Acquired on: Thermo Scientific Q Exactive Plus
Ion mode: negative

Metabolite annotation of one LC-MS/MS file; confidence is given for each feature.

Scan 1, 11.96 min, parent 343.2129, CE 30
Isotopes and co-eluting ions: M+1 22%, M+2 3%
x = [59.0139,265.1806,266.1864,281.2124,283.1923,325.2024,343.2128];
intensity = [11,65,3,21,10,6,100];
Ion formula C18H31O6-; adduct and structure open.
Peaks:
  m/z 59.0139 C2H3O2-
  m/z 265.1806 C16H25O3- (C2H6O3 lost)
  m/z 281.2124 C17H29O3- (CH2O3 lost)
  m/z 325.2024 C18H29O5- (H2O lost)
  m/z 343.2128 C18H31O6- precursor

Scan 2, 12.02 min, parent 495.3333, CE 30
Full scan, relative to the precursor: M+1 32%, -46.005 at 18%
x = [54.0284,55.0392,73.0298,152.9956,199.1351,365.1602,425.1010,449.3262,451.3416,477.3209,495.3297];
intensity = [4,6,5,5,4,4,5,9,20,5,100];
Ion formula C28H47O7-; adduct and structure open.
Peaks:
  m/z 73.0298 C3H5O2-
  m/z 449.3262 C27H45O5- (CH2O2 lost)
  m/z 451.3416 C27H47O5- (CO2 lost)
  m/z 477.3209 C28H45O6- (H2O lost)
  m/z 495.3297 C28H47O7- precursor

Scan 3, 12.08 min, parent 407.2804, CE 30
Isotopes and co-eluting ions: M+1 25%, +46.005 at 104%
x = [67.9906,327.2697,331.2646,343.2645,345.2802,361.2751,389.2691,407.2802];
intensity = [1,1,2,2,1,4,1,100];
Ion formula C24H39O5-; adduct and structure open. Class: Steroids and steroid derivatives.
Peaks:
  m/z 67.9906 C3O2-•
  m/z 327.2697 C23H35O- (CH4O4 lost)
  m/z 331.2646 C22H35O2- (C2H4O3 lost)
  m/z 343.2645 C23H35O2- (CH2O2 + H2O lost)
  m/z 345.2802 C23H37O2- (CH2O3 lost)
  m/z 361.2751 C23H37O3- (CH2O2 lost)
  m/z 389.2691 C24H37O4- (H2O lost)
  m/z 407.2802 C24H39O5- precursor

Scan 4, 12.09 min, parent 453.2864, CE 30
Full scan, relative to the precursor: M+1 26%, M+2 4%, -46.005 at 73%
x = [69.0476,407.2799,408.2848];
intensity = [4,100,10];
Ion formula C25H41O7-; adduct and structure open. Class: Steroids and steroid derivatives.
Peaks:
  m/z 407.2799 C24H39O5- (CH2O2 lost)

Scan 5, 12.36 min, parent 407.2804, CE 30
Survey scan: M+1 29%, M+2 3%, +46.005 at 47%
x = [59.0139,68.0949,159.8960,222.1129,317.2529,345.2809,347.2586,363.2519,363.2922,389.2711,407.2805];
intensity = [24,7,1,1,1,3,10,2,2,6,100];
Ion formula C24H39O5-; adduct and structure open.
Peaks:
  m/z 59.0139 C2H3O2-
  m/z 347.2586 C22H35O3- (C2H4O2 lost)
  m/z 407.2805 C24H39O5- precursor

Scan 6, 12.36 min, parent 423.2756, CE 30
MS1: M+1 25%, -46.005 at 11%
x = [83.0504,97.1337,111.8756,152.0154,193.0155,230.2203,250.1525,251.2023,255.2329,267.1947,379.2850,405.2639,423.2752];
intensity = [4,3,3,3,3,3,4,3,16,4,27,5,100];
Ion formula C24H39O6-; adduct and structure open.
Peaks:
  m/z 83.0504 C5H7O-
  m/z 251.2023 C16H27O2-
  m/z 255.2329 C16H31O2-
  m/z 379.2850 C23H39O4- (CO2 lost)
  m/z 405.2639 C24H37O5- (H2O lost)
  m/z 423.2752 C24H39O6- precursor

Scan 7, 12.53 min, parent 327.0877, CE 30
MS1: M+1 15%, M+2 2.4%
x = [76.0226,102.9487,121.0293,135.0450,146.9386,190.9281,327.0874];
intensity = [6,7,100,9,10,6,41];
Ion formula C18H15O6-; adduct and structure open. May be an in-source fragment.
Peaks:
  m/z 121.0293 C7H5O2-
  m/z 135.0450 C8H7O2-
  m/z 327.0874 C18H15O6- precursor

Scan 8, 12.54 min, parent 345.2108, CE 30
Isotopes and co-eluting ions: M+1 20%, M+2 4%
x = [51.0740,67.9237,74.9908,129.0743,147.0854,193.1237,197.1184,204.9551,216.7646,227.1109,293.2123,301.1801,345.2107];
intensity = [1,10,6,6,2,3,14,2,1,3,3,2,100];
C18H33O4S-; most likely C18H34O4S as [M-H]-. No structure assigned. Class: Fatty Acyls.
Peaks:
  m/z 74.9908 C2H3OS-
  m/z 129.0743 C7H13S-
  m/z 147.0854 C7H15OS-
  m/z 193.1237 C12H17O2-
  m/z 197.1184 C11H17O3-
  m/z 227.1109 C12H19O2S-
  m/z 293.2123 C18H29O3- (H4OS lost)
  m/z 345.2107 C18H33O4S- precursor
Chance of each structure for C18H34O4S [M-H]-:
  CCCCCC(O)C(S)C(O)C=CCCCCCCCC(=O)O (in silico), p=14%
  something else, p=86%
